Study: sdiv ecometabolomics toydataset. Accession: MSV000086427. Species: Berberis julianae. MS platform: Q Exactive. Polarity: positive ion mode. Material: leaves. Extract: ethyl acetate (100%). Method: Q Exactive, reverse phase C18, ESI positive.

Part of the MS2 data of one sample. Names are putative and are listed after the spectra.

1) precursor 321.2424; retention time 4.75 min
strong (>30%): 81.071 [C6H9+] 105.070 [C8H9+] 119.086 [C9H11+] 133.101 [C10H13+] 275.201 [C18H27O2+ loss of C2H6O] 321.243 [precursor]
medium (5-30%): 67.055 [C5H7+] 79.055 [C6H7+] 91.055 [C7H7+] 93.071 [C7H9+] 95.086 [C7H11+] 107.086 [C8H11+] 121.102 [C9H13+] 147.117 [C11H15+] 159.117 [C12H15+] 219.175 [C15H23O+] 257.190 [C18H25O+ loss of C2H8O2] 303.232 [C20H31O2+ loss of H2O]
2) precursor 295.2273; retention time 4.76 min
strong (>30%): 151.112 [C10H15O+] 277.216 [C18H29O2+ loss of H2O]
medium (5-30%): 67.055 [C5H7+] 69.071 [C5H9+] 79.055 [C6H7+] 81.034 [C5H5O+] 81.071 [C6H9+] 83.050 [C5H7O+] 93.070 [C7H9+] 95.050 [C6H7O+] 95.086 [C7H11+] 105.070 [C8H9+] 107.086 [C8H11+] 109.102 [C8H13+] 133.101 [C10H13+] 135.117 [C10H15+] 147.117 [C11H15+] 231.210
3) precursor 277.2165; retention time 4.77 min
strong (>30%): 67.055 [C5H7+] 69.071 [C5H9+] 79.055 [C6H7+] 81.034 [C5H5O+] 81.071 [C6H9+] 93.070 [C7H9+] 95.050 [C6H7O+] 107.086 [C8H11+] 151.112 [C10H15O+] 277.216 [precursor]
medium (5-30%): 91.055 [C7H7+] 95.086 [C7H11+] 105.070 [C8H9+] 109.102 [C8H13+] 119.086 [C9H11+] 121.101 [C9H13+] 133.101 [C10H13+] 135.117 [C10H15+]
4) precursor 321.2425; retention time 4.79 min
strong (>30%): 67.055 [C5H7+] 81.071 [C6H9+] 93.070 [C7H9+] 105.070 [C8H9+] 107.086 [C8H11+] 119.086 [C9H11+] 133.101 [C10H13+] 275.200 [C18H27O2+ loss of C2H6O] 321.242 [precursor]
medium (5-30%): 79.055 [C6H7+] 91.055 [C7H7+] 95.086 [C7H11+] 97.065 [C6H9O+] 121.101 [C9H13+] 131.085 [C10H11+] 145.101 [C11H13+] 147.117 [C11H15+] 303.231 [C20H31O2+ loss of H2O]
5) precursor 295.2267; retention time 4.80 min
strong (>30%): 151.112 [C10H15O+] 277.216 [C18H29O2+ loss of H2O]
medium (5-30%): 67.055 [C5H7+] 69.071 [C5H9+] 79.055 [C6H7+] 81.034 [C5H5O+] 81.071 [C6H9+] 83.050 [C5H7O+] 91.055 [C7H7+] 93.070 [C7H9+] 95.050 [C6H7O+] 95.086 [C7H11+] 105.070 [C8H9+] 107.086 [C8H11+] 133.101 [C10H13+] 147.117 [C11H15+] 161.132 [C12H17+] 241.195 [C18H25+ loss of 3 H2O]
6) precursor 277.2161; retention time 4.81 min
strong (>30%): 67.055 [C5H7+] 79.055 [C6H7+] 81.071 [C6H9+] 93.071 [C7H9+] 107.086 [C8H11+] 277.217 [precursor]
medium (5-30%): 69.071 [C5H9+] 81.034 [C5H5O+] 95.050 [C6H7O+] 95.086 [C7H11+] 105.070 [C8H9+] 119.086 [C9H11+] 121.101 [C9H13+] 133.102 [C10H13+] 135.117 [C10H15+] 147.117 [C11H15+] 151.112 [C10H15O+] 161.133 [C12H17+]
7) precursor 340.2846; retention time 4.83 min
strong (>30%): 277.216 [C18H29O2+ loss of C2H9NO] 295.227 [C18H31O3+ loss of C2H7N]
medium (5-30%): 67.055 [C5H7+] 69.071 [C5H9+] 79.055 [C6H7+] 81.034 [C5H5O+] 81.071 [C6H9+] 93.070 [C7H9+] 95.050 [C6H7O+] 95.086 [C7H11+] 105.070 [C8H9+] 107.086 [C8H11+] 133.101 [C10H13+] 151.112 [C10H15O+]
weak (<5%): 91.055 [C7H7+] 109.101 [C8H13+] 147.117 [C11H15+] 161.132
8) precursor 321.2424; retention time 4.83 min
strong (>30%): 67.055 [C5H7+] 81.071 [C6H9+] 93.071 [C7H9+] 95.086 [C7H11+] 105.071 [C8H9+] 107.086 [C8H11+] 119.086 [C9H11+] 133.101 [C10H13+] 275.201 [C18H27O2+ loss of C2H6O] 303.232 [C20H31O2+ loss of H2O] 321.242 [precursor]
medium (5-30%): 69.071 [C5H9+] 79.055 [C6H7+] 91.055 [C7H7+] 109.101 [C8H13+] 121.101 [C9H13+] 131.086 [C10H11+] 147.117 [C11H15+]
9) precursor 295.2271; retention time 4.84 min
strong (>30%): 137.060 [C8H9O2+] 151.112 [C10H15O+] 277.180 277.216 [C18H29O2+ loss of H2O]
medium (5-30%): 67.055 [C5H7+] 69.071 [C5H9+] 79.055 [C6H7+] 81.034 [C5H5O+] 81.071 [C6H9+] 93.070 [C7H9+] 95.050 [C6H7O+] 95.086 [C7H11+] 105.070 [C8H9+] 107.086 [C8H11+] 109.102 [C8H13+] 133.101 [C10H13+] 147.117 [C11H15+] 161.132 [C12H17+]
10) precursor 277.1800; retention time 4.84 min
strong (>30%): 137.060 [C8H9O2+]
medium (5-30%): 67.055 [C5H7+] 69.071 [C5H9+] 79.055 [C6H7+] 81.071 [C6H9+] 93.070 [C7H9+] 95.086 [C7H11+] 107.086 [C8H11+] 109.065 [C7H9O+] 111.045 [C6H7O2+] 121.101 [C9H13+] 133.101 [C10H13+] 135.117 [C10H15+] 147.117 [C11H15+] 149.132 [C11H17+] 231.174 [C16H23O+ loss of CH2O2] 249.185 [C16H25O2+ loss of CO] 277.180 [precursor]
11) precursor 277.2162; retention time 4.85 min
strong (>30%): 81.071 [C6H9+] 137.060 [C8H9O2+] 277.216 [precursor]
medium (5-30%): 67.055 [C5H7+] 69.071 [C5H9+] 79.055 [C6H7+] 93.070 [C7H9+] 95.086 [C7H11+] 105.070 [C8H9+] 107.086 [C8H11+] 109.065 [C7H9O+] 111.044 [C6H7O2+] 121.101 [C9H13+] 133.101 [C10H13+] 135.117 [C10H15+] 147.117 [C11H15+] 151.111 [C10H15O+] 231.175 [C16H23O+ loss of C2H6O]
12) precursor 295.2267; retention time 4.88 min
strong (>30%): 67.055 [C5H7+] 69.071 [C5H9+] 81.071 [C6H9+] 93.071 [C7H9+] 137.060 [C8H9O2+] 151.112 [C10H15O+] 277.180 277.216 [C18H29O2+ loss of H2O]
medium (5-30%): 71.086 [C5H11+] 79.055 [C6H7+] 81.034 [C5H5O+] 83.050 [C5H7O+] 91.055 [C7H7+] 95.050 [C6H7O+] 95.086 [C7H11+] 99.081 [C6H11O+] 105.070 [C8H9+] 107.086 [C8H11+]
13) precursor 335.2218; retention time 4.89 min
strong (>30%): 289.180 [C18H25O3+ loss of C2H6O]
medium (5-30%): 57.034 [C3H5O+] 67.055 [C5H7+] 81.070 [C6H9+] 83.086 [C6H11+] 93.070 [C7H9+] 95.086 [C7H11+] 105.070 [C8H9+] 107.049 [C7H7O+] 107.086 [C8H11+] 109.065 [C7H9O+] 119.086 [C9H11+] 133.101 [C10H13+] 135.081 [C9H11O+] 161.096 [C11H13O+] 261.185 [C17H25O2+ loss of C3H6O2] 271.168 335.221 [precursor]
14) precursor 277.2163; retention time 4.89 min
strong (>30%): 67.055 [C5H7+] 79.055 [C6H7+] 81.071 [C6H9+] 93.071 [C7H9+] 95.086 [C7H11+] 107.086 [C8H11+] 121.102 [C9H13+] 135.117 [C10H15+] 137.060 [C8H9O2+] 277.216 [precursor]
medium (5-30%): 69.071 [C5H9+] 91.055 [C7H7+] 105.070 [C8H9+] 109.102 [C8H13+] 119.086 [C9H11+] 133.101 [C10H13+] 149.133 [C11H17+] 161.133 [C12H17+]
15) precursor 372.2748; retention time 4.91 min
strong (>30%): 67.055 [C5H7+] 81.071 [C6H9+] 93.071 [C7H9+] 97.065 [C6H9O+] 195.138 [C12H19O2+] 283.264 [C18H35O2+ loss of C2H3NO3]
medium (5-30%): 69.071 [C5H9+] 79.055 [C6H7+] 81.034 [C5H5O+] 83.086 [C6H11+] 91.055 [C7H7+] 95.086 [C7H11+] 107.086 [C8H11+] 131.086 [C10H11+] 133.102 [C10H13+] 135.117 [C10H15+] 149.133 [C11H17+] 159.117 [C12H15+]
16) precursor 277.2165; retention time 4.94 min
strong (>30%): 79.055 [C6H7+] 81.071 [C6H9+] 93.071 [C7H9+] 107.086 [C8H11+] 121.102 [C9H13+] 135.117 [C10H15+] 277.216 [precursor]
medium (5-30%): 55.055 [C4H7+] 67.055 [C5H7+] 69.071 [C5H9+] 91.055 [C7H7+] 95.086 [C7H11+] 105.070 [C8H9+] 109.102 [C8H13+] 119.086 [C9H11+] 133.101 [C10H13+] 147.117 [C11H15+] 149.133 [C11H17+]
17) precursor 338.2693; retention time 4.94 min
strong (>30%): 67.055 [C5H7+] 81.071 [C6H9+] 296.258 [C18H34NO2+ loss of C2H2O] 338.269 [precursor]
medium (5-30%): 55.055 [C4H7+] 69.071 [C5H9+] 93.070 [C7H9+] 95.086 [C7H11+] 109.101 [C8H13+] 121.102 [C9H13+] 128.144 [C8H18N+] 139.112 [C9H15O+] 198.150 [C11H20NO2+] 261.221 [C18H29O+ loss of C2H7NO2] 278.248 [C18H32NO+ loss of C2H4O2] 279.232 [C18H31O2+ loss of C2H5NO] 310.274 [C19H36NO2+ loss of CO] 320.258 [C20H34NO2+ loss of H2O]
18) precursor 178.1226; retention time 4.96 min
strong (>30%): 119.049 [C8H7O+ loss of C3H9N] 178.123 [precursor]
medium (5-30%): 58.066 [C3H8N+] 91.055 [C7H7+ loss of C4H9NO]
weak (<5%): 59.074 88.022
19) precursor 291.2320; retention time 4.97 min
strong (>30%): 67.055 [C5H7+] 79.055 [C6H7+] 81.071 [C6H9+] 93.070 [C7H9+] 107.086 [C8H11+] 121.101 [C9H13+] 135.117 [C10H15+] 149.132 [C11H17+] 291.231 [precursor]
medium (5-30%): 69.071 [C5H9+] 91.055 [C7H7+] 95.086 [C7H11+] 105.070 [C8H9+] 109.101 [C8H13+] 119.086 [C9H11+] 133.101 [C10H13+] 145.101 [C11H13+] 147.117 [C11H15+]
20) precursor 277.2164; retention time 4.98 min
strong (>30%): 79.055 [C6H7+] 93.070 [C7H9+] 107.086 [C8H11+] 121.101 [C9H13+] 135.117 [C10H15+] 277.216 [precursor]
medium (5-30%): 67.055 [C5H7+] 69.071 [C5H9+] 81.070 [C6H9+] 83.086 [C6H11+] 91.055 [C7H7+] 95.086 [C7H11+] 109.102 [C8H13+] 119.086 [C9H11+] 133.101 [C10H13+] 147.117 [C11H15+] 149.132 [C11H17+] 161.132 [C12H17+]

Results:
1 (321.2424): Ion formula C20H33O3+; adduct and structure open.
2 (295.2273): Ion formula C18H31O3+; adduct and structure open. Class: Fatty Acyls.
3 (277.2165): Ion formula C18H29O2+; adduct and structure open.
4 (321.2425): Ion formula C20H33O3+; adduct and structure open.
5 (295.2267): Ion formula C18H31O3+; adduct and structure open. Class: Fatty Acyls.
6 (277.2161): Ion formula C18H29O2+; adduct and structure open.
7 (340.2846): Ion C20H38NO3+, likely [M+NH4]+ of C20H34O3; structure open.
Structure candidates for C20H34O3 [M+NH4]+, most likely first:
ethyl 9-(5-pentylfuran-2-yl)nonanoate, CCCCCc1ccc(CCCCCCCCC(=O)OCC)o1: 30%
11-(5-pentylfuran-2-yl)undecanoic acid, CCCCCc1ccc(CCCCCCCCCCC(=O)O)o1: 4%
other: 66%
8 (321.2424): Ion formula C20H33O3+; adduct and structure open.
9 (295.2271): Ion formula C18H31O3+; adduct and structure open.
10 (277.1800): Ion formula C17H25O3+; adduct and structure open. May be an in-source fragment of 9.
11 (277.2162): Ion formula C18H29O2+; adduct and structure open. Class: Fatty Acyls.
12 (295.2267): Ion formula C18H31O3+; adduct and structure open.
13 (335.2218): Ion formula C20H31O4+; adduct and structure open.
14 (277.2163): Ion formula C18H29O2+; adduct and structure open.
15 (372.2748): Ion formula C20H38NO5+; adduct and structure open.
16 (277.2165): Ion formula C18H29O2+; adduct and structure open.
17 (338.2693): Ion formula C20H36NO3+; adduct and structure open.
18 (178.1226): Ion formula C11H16NO+; adduct and structure open.
Structure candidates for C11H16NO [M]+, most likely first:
(3-formylphenyl)methyl-trimethylazanium, C[N+](C)(C)Cc1cccc(C=O)c1: 34%
(2-formylphenyl)methyl-trimethylazanium, C[N+](C)(C)Cc1ccccc1C=O: 27%
trimethyl(phenacyl)azanium, C[N+](C)(C)CC(=O)c1ccccc1: 16%
(4-formylphenyl)methyl-trimethylazanium, C[N+](C)(C)Cc1ccc(C=O)cc1: 4%
other: 19%
19 (291.2320): Ion formula C19H31O2+; adduct and structure open. Class: Fatty Acyls.
20 (277.2164): Ion formula C18H29O2+; adduct and structure open. Class: Fatty Acyls.
